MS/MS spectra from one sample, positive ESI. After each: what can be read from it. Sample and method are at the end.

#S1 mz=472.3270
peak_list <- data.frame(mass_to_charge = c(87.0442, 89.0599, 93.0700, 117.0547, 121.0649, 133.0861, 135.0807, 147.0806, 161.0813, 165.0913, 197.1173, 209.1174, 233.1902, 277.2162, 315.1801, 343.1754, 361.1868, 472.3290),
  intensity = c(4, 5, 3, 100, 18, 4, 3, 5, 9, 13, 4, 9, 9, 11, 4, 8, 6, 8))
Ion C25H46NO7+, likely [M+NH4]+ of C25H42O7; structure open. Class: Benzene and substituted derivatives. (p = 0.97). Eluted at 645 s.
Peak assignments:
  117.0547: C5H9O3+
  121.0649: C8H9O+
  147.0806: C10H11O+
  161.0813: C7H13O4+
  165.0913: C10H13O2+
  197.1173: C11H17O3+
  209.1174: C12H17O3+
  233.1902: C16H25O+
  277.2162: C18H29O2+
  315.1801: C16H27O6+
  343.1754: C17H27O7+
  472.3290: precursor
Candidates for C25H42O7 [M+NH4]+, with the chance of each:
  COC(=O)COCCOCCOCCOCCOc1ccc(C(C)(C)CC(C)(C)C)cc1 (in silico), p=21%
  CCCCCCCCc1ccc(OCCOCCOCCOCCOCC(=O)OC)cc1, p=4%
  other, p=75%

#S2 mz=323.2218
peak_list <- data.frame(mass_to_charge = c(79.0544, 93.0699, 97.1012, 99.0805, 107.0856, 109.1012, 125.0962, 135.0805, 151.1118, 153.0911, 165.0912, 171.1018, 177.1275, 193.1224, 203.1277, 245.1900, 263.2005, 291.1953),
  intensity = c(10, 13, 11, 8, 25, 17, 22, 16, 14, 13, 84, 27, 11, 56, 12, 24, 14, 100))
Ion C19H31O4+, likely [M+H]+ of C19H30O4; structure open. (p = 0.97). Eluted at 646 s.
Peak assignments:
  79.0544: C6H7+
  93.0699: C7H9+
  97.1012: C7H13+
  99.0805: C6H11O+
  107.0856: C8H11+
  109.1012: C8H13+
  125.0962: C8H13O+
  135.0805: C9H11O+
  151.1118: C10H15O+
  153.0911: C9H13O2+
  165.0912: C10H13O2+
  171.1018: C9H15O3+
  177.1275: C12H17O+
  193.1224: C12H17O2+
  203.1277: C10H19O4+
  245.1900: C17H25O+
  263.2005: C17H27O2+
  291.1953: C18H27O3+

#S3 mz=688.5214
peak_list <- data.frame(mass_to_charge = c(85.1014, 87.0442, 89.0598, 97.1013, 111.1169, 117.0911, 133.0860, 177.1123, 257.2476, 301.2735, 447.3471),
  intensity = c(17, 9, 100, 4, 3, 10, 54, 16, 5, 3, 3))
Level 3: related to the [M+NH4]+ ion of Polidocanol, CCCCCCCCCCCCOCCOCCOCCOCCOCCOCCOCCOCCOCCO, with +C4H8O2 (+88.0524 Da). Formula C34H70O12, [M+NH4]+. Treat the relationship as a lead only. Eluted at 647 s.
Peak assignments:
  85.1014: C6H13+
  87.0442: C4H7O2+
  89.0598: C4H9O2+
  97.1013: C7H13+
  111.1169: C8H15+
  117.0911: C6H13O2+
  133.0860: C6H13O3+
  177.1123: C8H17O4+
  257.2476: C16H33O2+
  301.2735: C18H37O3+

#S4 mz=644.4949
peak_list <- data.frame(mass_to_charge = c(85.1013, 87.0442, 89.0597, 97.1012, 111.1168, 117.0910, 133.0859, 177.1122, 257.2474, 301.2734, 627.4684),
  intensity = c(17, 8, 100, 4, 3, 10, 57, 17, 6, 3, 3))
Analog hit: Polidocanol | CCCCCCCCCCCCOCCOCCOCCOCCOCCOCCOCCOCCOCCO | [M+NH4]+ | delta +44.0262 | +C2H4O. That gives C32H66O11 ([M+NH4]+). Treat the relationship as a lead only. Eluted at 648 s.
Peak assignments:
  85.1013: C6H13+
  87.0442: C4H7O2+
  89.0597: C4H9O2+
  97.1012: C7H13+
  111.1168: C8H15+
  117.0910: C6H13O2+
  133.0859: C6H13O3+
  177.1122: C8H17O4+
  257.2474: C16H33O2+
  301.2734: C18H37O3+
  627.4684: C32H67O11+

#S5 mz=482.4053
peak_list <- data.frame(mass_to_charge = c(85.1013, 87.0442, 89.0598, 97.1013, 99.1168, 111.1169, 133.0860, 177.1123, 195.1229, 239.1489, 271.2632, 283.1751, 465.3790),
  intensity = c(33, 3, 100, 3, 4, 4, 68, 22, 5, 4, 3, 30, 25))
Ion C25H56NO7+, likely [M+NH4]+ of C25H52O7; structure open. Class: Organooxygen compounds. (p = 0.99). Eluted at 651 s.
Peak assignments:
  85.1013: C6H13+
  111.1169: C8H15+
  195.1229: C8H19O5+
  283.1751: C12H27O7+
  465.3790: C25H53O7+
Candidates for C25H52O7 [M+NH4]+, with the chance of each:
  CCCCCCCCCCCCCOCCOCCOCCOCCOCCOCCO, p=30%
  CC(C)CCCCCCCCCCOCCOCCOCCOCCOCCOCCO, p=9%
  other, p=61%

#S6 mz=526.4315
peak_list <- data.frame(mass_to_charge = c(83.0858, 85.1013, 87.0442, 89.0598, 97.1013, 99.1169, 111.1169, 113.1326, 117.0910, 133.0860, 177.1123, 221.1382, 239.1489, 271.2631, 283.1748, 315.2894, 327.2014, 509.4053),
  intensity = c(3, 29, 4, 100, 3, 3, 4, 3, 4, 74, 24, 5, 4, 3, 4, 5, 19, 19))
Ion C27H60NO8+, likely [M+NH4]+ of C27H56O8; structure open. Class: Organooxygen compounds. (p = 0.96). Eluted at 651 s.
Peak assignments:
  85.1013: C6H13+
  87.0442: C4H7O2+
  111.1169: C8H15+
  117.0910: C6H13O2+
  327.2014: C14H31O8+
  509.4053: C27H57O8+
Candidates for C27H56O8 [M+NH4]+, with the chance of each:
  CCCCCCCCCCCCCOCCOCCOCCOCCOCCOCCOCCO, p=19%
  CCCCCCCCCCCC(C)OCCOCCOCCOCCOCCOCCOCCO (in silico), p=10%
  other, p=71%

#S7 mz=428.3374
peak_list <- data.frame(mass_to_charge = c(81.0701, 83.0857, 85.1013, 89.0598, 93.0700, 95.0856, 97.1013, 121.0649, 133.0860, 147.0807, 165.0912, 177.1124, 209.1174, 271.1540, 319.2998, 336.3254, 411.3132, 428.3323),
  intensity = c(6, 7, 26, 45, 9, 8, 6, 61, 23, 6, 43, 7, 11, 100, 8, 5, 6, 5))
Ion C24H46NO5+, likely [M+NH4]+ of C24H42O5; structure open. (p = 0.99). Eluted at 652 s.
Peak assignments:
  81.0701: C6H9+
  83.0857: C6H11+
  85.1013: C6H13+
  93.0700: C7H9+
  95.0856: C7H11+
  97.1013: C7H13+
  121.0649: C8H9O+
  147.0807: C10H11O+
  165.0912: C10H13O2+
  209.1174: C12H17O3+
  271.1540: C14H23O5+
  319.2998: C22H39O+
  336.3254: C22H42NO+
  428.3323: precursor

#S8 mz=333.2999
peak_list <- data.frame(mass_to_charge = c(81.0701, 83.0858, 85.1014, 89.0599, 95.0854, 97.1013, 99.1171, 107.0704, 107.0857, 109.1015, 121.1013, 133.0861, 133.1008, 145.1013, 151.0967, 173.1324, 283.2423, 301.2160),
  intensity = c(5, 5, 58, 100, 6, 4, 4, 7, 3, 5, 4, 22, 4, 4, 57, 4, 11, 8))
Composition C19H41O4+; not identified further. Class: Organooxygen compounds. (p = 1.00). Eluted at 653 s.
Peak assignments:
  81.0701: C6H9+
  83.0858: C6H11+
  85.1014: C6H13+
  95.0854: C7H11+
  107.0704: C4H11O3+
  109.1015: C8H13+
  121.1013: C9H13+
  151.0967: C6H15O4+

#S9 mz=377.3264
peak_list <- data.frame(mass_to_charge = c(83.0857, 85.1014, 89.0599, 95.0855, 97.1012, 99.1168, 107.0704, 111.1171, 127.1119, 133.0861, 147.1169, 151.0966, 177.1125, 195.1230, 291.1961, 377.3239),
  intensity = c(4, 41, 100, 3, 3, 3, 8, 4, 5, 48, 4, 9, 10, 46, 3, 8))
Composition C21H45O5+; not identified further. Class: Organooxygen compounds. (p = 1.00). Eluted at 654 s.
Peak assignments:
  85.1014: C6H13+
  107.0704: C4H11O3+
  127.1119: C8H15O+
  151.0966: C6H15O4+
  195.1230: C8H19O5+
  377.3239: precursor

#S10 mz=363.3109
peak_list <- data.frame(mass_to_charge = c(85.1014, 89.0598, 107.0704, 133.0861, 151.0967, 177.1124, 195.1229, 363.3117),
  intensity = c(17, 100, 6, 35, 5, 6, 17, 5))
Composition C20H43O5+; not identified further. Class: Organooxygen compounds. (p = 1.00). Eluted at 654 s.
Peak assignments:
  85.1014: C6H13+
  107.0704: C4H11O3+
  151.0967: C6H15O4+
  195.1229: C8H19O5+
  363.3117: precursor

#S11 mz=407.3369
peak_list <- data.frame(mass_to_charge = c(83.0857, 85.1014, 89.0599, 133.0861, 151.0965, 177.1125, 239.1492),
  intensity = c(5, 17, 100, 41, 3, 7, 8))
Formula C22H46O6, ion [M+H]+. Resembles Laureth-5 (CCCCCCCCCCCCOCCOCCOCCOCCOCCO) but not peak for peak; possibly an isomer. Branching and double-bond position are not determined by this spectrum. Compound class: Organic oxygen compounds > Organooxygen compounds. Eluted at 654 s.
Peak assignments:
  83.0857: C6H11+
  85.1014: C6H13+
  151.0965: C6H15O4+
  239.1492: C10H23O6+

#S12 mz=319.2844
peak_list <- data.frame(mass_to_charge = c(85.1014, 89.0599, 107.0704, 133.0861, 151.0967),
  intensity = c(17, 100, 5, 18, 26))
Triethylene Glycol Monododecyl Ether, C18H38O4, [M+H]+, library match (level 2). SMILES CCCCCCCCCCCCOCCOCCOCCO The spectrum does not place double bonds or branches. Eluted at 655 s.
Peak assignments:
  85.1014: C6H13+
  107.0704: C4H11O3+
  151.0967: C6H15O4+

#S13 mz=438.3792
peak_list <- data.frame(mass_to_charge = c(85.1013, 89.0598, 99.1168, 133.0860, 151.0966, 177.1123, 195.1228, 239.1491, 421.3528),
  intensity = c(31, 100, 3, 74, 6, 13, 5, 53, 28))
Ion C23H52NO6+, likely [M+NH4]+ of C23H48O6; structure open. Class: Organooxygen compounds. (p = 0.99). Eluted at 656 s.
Peak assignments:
  85.1013: C6H13+
  151.0966: C6H15O4+
  195.1228: C8H19O5+
  239.1491: C10H23O6+
  421.3528: C23H49O6+
Candidates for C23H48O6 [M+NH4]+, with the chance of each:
  2-[2-[2-[2-(2-tridecoxyethoxy)ethoxy]ethoxy]ethoxy]ethanol, CCCCCCCCCCCCCOCCOCCOCCOCCOCCO, p=30%
  other, p=70%

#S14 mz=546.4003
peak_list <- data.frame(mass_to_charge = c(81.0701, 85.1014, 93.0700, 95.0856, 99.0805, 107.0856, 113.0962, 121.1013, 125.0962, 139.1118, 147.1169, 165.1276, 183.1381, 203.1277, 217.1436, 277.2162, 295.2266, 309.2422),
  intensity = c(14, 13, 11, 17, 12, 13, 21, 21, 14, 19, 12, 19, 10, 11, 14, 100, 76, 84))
Ion C29H56NO8+, likely [M+NH4]+ of C29H52O8; structure open. (p = 0.98). Eluted at 656 s.
Peak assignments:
  81.0701: C6H9+
  85.1014: C6H13+
  93.0700: C7H9+
  95.0856: C7H11+
  99.0805: C6H11O+
  107.0856: C8H11+
  113.0962: C7H13O+
  121.1013: C9H13+
  125.0962: C8H13O+
  139.1118: C9H15O+
  147.1169: C11H15+
  165.1276: C11H17O+
  183.1381: C11H19O2+
  203.1277: C10H19O4+
  217.1436: C11H21O4+
  277.2162: C18H29O2+
  295.2266: C18H31O3+
  309.2422: C19H33O3+

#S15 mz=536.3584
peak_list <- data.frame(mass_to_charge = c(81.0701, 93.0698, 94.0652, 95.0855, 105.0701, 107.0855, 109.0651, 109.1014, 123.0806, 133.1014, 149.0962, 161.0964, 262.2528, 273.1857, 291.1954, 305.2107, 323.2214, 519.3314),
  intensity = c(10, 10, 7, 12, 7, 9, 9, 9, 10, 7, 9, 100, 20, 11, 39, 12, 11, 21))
Ion C30H50NO7+, likely [M+NH4]+ of C30H46O7; structure open. (p = 0.82). Eluted at 661 s.
Peak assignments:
  81.0701: C6H9+
  93.0698: C7H9+
  95.0855: C7H11+
  105.0701: C8H9+
  107.0855: C8H11+
  109.0651: C7H9O+
  109.1014: C8H13+
  123.0806: C8H11O+
  133.1014: C10H13+
  149.0962: C10H13O+
  161.0964: C11H13O+
  262.2528: C18H32N+
  273.1857: C18H25O2+
  291.1954: C18H27O3+
  305.2107: C19H29O3+
  323.2214: C19H31O4+
  519.3314: C30H47O7+

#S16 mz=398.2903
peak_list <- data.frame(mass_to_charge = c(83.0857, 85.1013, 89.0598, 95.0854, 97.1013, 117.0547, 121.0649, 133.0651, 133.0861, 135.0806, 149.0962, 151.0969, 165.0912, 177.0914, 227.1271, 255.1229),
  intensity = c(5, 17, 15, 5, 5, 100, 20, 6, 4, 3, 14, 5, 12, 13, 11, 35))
Ion C22H40NO5+, likely [M+NH4]+ of C22H36O5; structure open. (p = 0.95). Eluted at 661 s.
Peak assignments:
  83.0857: C6H11+
  85.1013: C6H13+
  95.0854: C7H11+
  97.1013: C7H13+
  117.0547: C5H9O3+
  121.0649: C8H9O+
  133.0651: C9H9O+
  149.0962: C10H13O+
  151.0969: C6H15O4+
  165.0912: C10H13O2+
  177.0914: C11H13O2+
  227.1271: C12H19O4+
  255.1229: C13H19O5+

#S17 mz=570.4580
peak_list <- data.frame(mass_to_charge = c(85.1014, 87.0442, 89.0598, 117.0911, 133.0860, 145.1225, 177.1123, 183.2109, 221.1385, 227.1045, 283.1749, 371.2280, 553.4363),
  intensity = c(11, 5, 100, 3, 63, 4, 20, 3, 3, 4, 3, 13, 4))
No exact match. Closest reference: Polidocanol, CCCCCCCCCCCCOCCOCCOCCOCCOCCOCCOCCOCCOCCO ([M+NH4]+ 600.4681), shifted by -30.0106 (-CH2O). Likely C29H60O9, observed as [M+NH4]+. The link is tentative. Eluted at 663 s.
Peak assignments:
  85.1014: C6H13+
  87.0442: C4H7O2+
  89.0598: C4H9O2+
  117.0911: C6H13O2+
  133.0860: C6H13O3+
  177.1123: C8H17O4+
  183.2109: C13H27+
  221.1385: C10H21O5+
  283.1749: C12H27O7+
  371.2280: C16H35O9+

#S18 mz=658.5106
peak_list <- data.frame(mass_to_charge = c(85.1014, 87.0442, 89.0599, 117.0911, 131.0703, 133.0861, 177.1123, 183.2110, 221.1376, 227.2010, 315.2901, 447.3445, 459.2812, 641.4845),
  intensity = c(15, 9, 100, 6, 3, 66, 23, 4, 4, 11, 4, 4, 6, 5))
Level 3: related to the [M+NH4]+ ion of Polidocanol, CCCCCCCCCCCCOCCOCCOCCOCCOCCOCCOCCOCCOCCO, with +C3H6O (+58.0419 Da). Formula C33H68O11, [M+NH4]+. The link is tentative. Eluted at 664 s.
Peak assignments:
  85.1014: C6H13+
  87.0442: C4H7O2+
  89.0599: C4H9O2+
  117.0911: C6H13O2+
  131.0703: C6H11O3+
  133.0861: C6H13O3+
  177.1123: C8H17O4+
  221.1376: C10H21O5+
  315.2901: C19H39O3+
  641.4845: C33H69O11+

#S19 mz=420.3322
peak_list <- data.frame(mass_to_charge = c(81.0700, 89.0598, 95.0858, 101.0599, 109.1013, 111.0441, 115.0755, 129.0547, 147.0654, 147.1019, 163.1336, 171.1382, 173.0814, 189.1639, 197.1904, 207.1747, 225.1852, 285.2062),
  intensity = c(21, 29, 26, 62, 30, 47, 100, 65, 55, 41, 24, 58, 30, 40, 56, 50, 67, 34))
Ion C22H46NO6+, likely [M+NH4]+ of C22H42O6; structure open. (p = 0.93). Eluted at 666 s.
Peak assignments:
  81.0700: C6H9+
  95.0858: C7H11+
  101.0599: C5H9O2+
  109.1013: C8H13+
  111.0441: C6H7O2+
  115.0755: C6H11O2+
  129.0547: C6H9O3+
  147.0654: C6H11O4+
  147.1019: C7H15O3+
  163.1336: C8H19O3+
  171.1382: C10H19O2+
  173.0814: C8H13O4+
  189.1639: C14H21+
  197.1904: C13H25O+
  207.1747: C14H23O+
  225.1852: C14H25O2+

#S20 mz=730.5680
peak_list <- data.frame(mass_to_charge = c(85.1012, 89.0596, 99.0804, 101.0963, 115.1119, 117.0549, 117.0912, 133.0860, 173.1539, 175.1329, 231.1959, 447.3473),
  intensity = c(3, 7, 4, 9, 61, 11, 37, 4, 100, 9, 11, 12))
Ion C37H80NO12+, likely [M+NH4]+ of C37H76O12; structure open. Class: Organooxygen compounds. (p = 0.90). Eluted at 667 s.
Peak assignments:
  89.0596: C4H9O2+
  101.0963: C6H13O+
  115.1119: C7H15O+
  117.0549: C5H9O3+
  117.0912: C6H13O2+
  173.1539: C10H21O2+
  175.1329: C9H19O3+
  231.1959: C13H27O3+
Candidates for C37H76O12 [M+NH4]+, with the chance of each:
  CCCCOCC(C)OCC(C)OCC(C)OCC(C)OCC(C)OCC(C)OCC(C)OCC(C)OCC(C)OCC(C)OCC(C)O, p=38%
  CCCCOC(C)COC(C)COC(C)COC(C)COC(C)COC(C)COC(C)COC(C)COC(C)COC(C)COC(C)CO, p=13%
  CCCCOCCCOCCCOCCCOCCCOCCCOCCCOCCCOCCCOCCCOCCCOCCCO, p=3%
  other, p=46%

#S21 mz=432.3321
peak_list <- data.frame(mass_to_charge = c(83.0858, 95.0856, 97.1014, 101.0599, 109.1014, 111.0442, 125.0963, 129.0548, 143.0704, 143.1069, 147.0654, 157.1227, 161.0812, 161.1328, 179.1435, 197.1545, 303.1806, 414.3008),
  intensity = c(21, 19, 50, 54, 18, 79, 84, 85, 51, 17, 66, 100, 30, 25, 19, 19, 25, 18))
Ion C23H46NO6+, likely [M+NH4]+ of C23H42O6; structure open. Class: Fatty Acyls. (p = 0.96). Eluted at 670 s.
Peak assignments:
  83.0858: C6H11+
  95.0856: C7H11+
  97.1014: C7H13+
  101.0599: C5H9O2+
  109.1014: C8H13+
  111.0442: C6H7O2+
  125.0963: C8H13O+
  129.0548: C6H9O3+
  143.0704: C7H11O3+
  143.1069: C8H15O2+
  147.0654: C6H11O4+
  157.1227: C9H17O2+
  161.0812: C7H13O4+
  161.1328: C12H17+
  179.1435: C12H19O+
  197.1545: C12H21O2+
  303.1806: C15H27O6+

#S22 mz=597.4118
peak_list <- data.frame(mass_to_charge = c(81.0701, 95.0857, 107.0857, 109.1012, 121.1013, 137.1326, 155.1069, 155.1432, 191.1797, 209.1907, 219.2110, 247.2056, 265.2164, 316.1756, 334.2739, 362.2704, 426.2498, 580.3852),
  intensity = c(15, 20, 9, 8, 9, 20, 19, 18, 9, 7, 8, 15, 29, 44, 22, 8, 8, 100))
Ion C32H57N2O8+, likely [M+NH4]+ of C32H53NO8; structure open. (p = 0.90). Eluted at 681 s.
Peak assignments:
  81.0701: C6H9+
  95.0857: C7H11+
  107.0857: C8H11+
  109.1012: C8H13+
  121.1013: C9H13+
  137.1326: C10H17+
  155.1069: C9H15O2+
  155.1432: C10H19O+
  191.1797: C14H23+
  209.1907: C14H25O+
  219.2110: C16H27+
  247.2056: C17H27O+
  265.2164: C17H29O2+
  316.1756: C15H26NO6+
  334.2739: C21H36NO2+
  362.2704: C22H36NO3+
  426.2498: C22H36NO7+
  580.3852: C32H54NO8+

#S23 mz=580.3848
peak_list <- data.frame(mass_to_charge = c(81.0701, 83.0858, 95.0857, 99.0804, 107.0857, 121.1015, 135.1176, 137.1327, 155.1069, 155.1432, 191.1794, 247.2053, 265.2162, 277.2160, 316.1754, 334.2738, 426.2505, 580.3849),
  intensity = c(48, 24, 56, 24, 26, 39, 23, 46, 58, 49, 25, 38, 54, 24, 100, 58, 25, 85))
Composition C32H54NO8+; not identified further. (p = 0.99) May be an in-source fragment of S22. Eluted at 681 s.
Peak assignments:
  81.0701: C6H9+
  83.0858: C6H11+
  95.0857: C7H11+
  99.0804: C6H11O+
  107.0857: C8H11+
  121.1015: C9H13+
  135.1176: C10H15+
  137.1327: C10H17+
  155.1069: C9H15O2+
  155.1432: C10H19O+
  191.1794: C14H23+
  247.2053: C17H27O+
  265.2162: C17H29O2+
  277.2160: C18H29O2+
  316.1754: C15H26NO6+
  334.2738: C21H36NO2+
  580.3849: precursor

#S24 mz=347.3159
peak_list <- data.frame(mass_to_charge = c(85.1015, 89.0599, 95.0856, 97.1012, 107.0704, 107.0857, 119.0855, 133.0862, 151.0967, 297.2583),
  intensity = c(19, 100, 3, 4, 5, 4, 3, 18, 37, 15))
Composition C20H43O4+; not identified further. Class: Organooxygen compounds. (p = 1.00). Eluted at 683 s.
Peak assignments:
  85.1015: C6H13+
  107.0704: C4H11O3+
  151.0967: C6H15O4+

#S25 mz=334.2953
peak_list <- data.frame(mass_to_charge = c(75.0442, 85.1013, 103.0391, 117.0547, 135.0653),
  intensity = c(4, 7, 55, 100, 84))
Composition C18H40NO4+; not identified further. (p = 1.00). Eluted at 684 s.
Peak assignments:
  85.1013: C6H13+
  103.0391: C4H7O3+
  117.0547: C5H9O3+
  135.0653: C5H11O4+

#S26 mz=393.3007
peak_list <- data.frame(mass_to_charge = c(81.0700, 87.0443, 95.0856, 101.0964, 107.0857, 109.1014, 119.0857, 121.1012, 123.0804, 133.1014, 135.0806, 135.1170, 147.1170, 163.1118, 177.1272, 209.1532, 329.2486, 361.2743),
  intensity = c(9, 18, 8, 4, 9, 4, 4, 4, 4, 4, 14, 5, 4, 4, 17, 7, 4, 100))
Composition C24H41O4+; not identified further. (p = 0.99). Eluted at 685 s.
Peak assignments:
  81.0700: C6H9+
  87.0443: C4H7O2+
  95.0856: C7H11+
  101.0964: C6H13O+
  107.0857: C8H11+
  133.1014: C10H13+
  135.0806: C9H11O+
  135.1170: C10H15+
  163.1118: C11H15O+
  177.1272: C12H17O+
  209.1532: C13H21O2+
  361.2743: C23H37O3+

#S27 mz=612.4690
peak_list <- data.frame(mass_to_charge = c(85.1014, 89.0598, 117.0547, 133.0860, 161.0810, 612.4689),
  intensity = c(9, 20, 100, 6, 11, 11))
Ion C31H66NO10+, likely [M+NH4]+ of C31H62O10; structure open. Class: Carboxylic acids and derivatives. (p = 0.99). Eluted at 688 s.
Peak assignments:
  85.1014: C6H13+
  89.0598: C4H9O2+
  117.0547: C5H9O3+
  133.0860: C6H13O3+
  161.0810: C7H13O4+
  612.4689: precursor
Candidates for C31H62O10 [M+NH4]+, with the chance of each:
  CCCCCCCCCCCCCCOCCOCCOCCOCCOCCOCCOCCOCC(=O)OC (in silico), p=20%
  other, p=80%

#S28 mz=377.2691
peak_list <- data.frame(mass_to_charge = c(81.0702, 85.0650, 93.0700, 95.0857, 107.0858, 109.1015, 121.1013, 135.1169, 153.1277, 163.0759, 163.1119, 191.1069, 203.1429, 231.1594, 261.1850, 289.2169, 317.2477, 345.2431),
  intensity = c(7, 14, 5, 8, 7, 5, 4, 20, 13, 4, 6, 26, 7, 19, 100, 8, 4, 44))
Composition C23H37O4+; not identified further. (p = 0.99). Eluted at 689 s.
Peak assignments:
  81.0702: C6H9+
  85.0650: C5H9O+
  93.0700: C7H9+
  95.0857: C7H11+
  107.0858: C8H11+
  109.1015: C8H13+
  121.1013: C9H13+
  135.1169: C10H15+
  153.1277: C10H17O+
  163.0759: C10H11O2+
  163.1119: C11H15O+
  191.1069: C12H15O2+
  203.1429: C14H19O+
  231.1594: C12H23O4+
  261.1850: C17H25O2+
  289.2169: C19H29O2+
  317.2477: C21H33O2+
  345.2431: C22H33O3+

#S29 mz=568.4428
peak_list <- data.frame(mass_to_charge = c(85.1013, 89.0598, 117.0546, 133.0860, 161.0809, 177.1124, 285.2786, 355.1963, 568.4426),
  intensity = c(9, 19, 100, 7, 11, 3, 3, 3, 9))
Ion C29H62NO9+, likely [M+NH4]+ of C29H58O9; structure open. Class: Carboxylic acids and derivatives. (p = 0.99). Eluted at 689 s.
Peak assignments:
  85.1013: C6H13+
  89.0598: C4H9O2+
  117.0546: C5H9O3+
  133.0860: C6H13O3+
  161.0809: C7H13O4+
  568.4426: precursor
Candidates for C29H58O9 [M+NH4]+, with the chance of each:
  CCCCCCCCCCCCCCOCCOCCOCCOCCOCCOCCOCC(=O)OC (in silico), p=21%
  other, p=79%

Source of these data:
Source given for the study: environmental samples
MS platform: Q Exactive
Preparation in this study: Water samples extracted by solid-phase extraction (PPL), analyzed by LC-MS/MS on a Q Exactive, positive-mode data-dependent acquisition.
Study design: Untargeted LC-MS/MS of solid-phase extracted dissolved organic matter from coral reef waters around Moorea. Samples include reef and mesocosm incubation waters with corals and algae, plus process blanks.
Setting: coral reef, Moorea
Extract: solid-phase extraction (PPL)
Material: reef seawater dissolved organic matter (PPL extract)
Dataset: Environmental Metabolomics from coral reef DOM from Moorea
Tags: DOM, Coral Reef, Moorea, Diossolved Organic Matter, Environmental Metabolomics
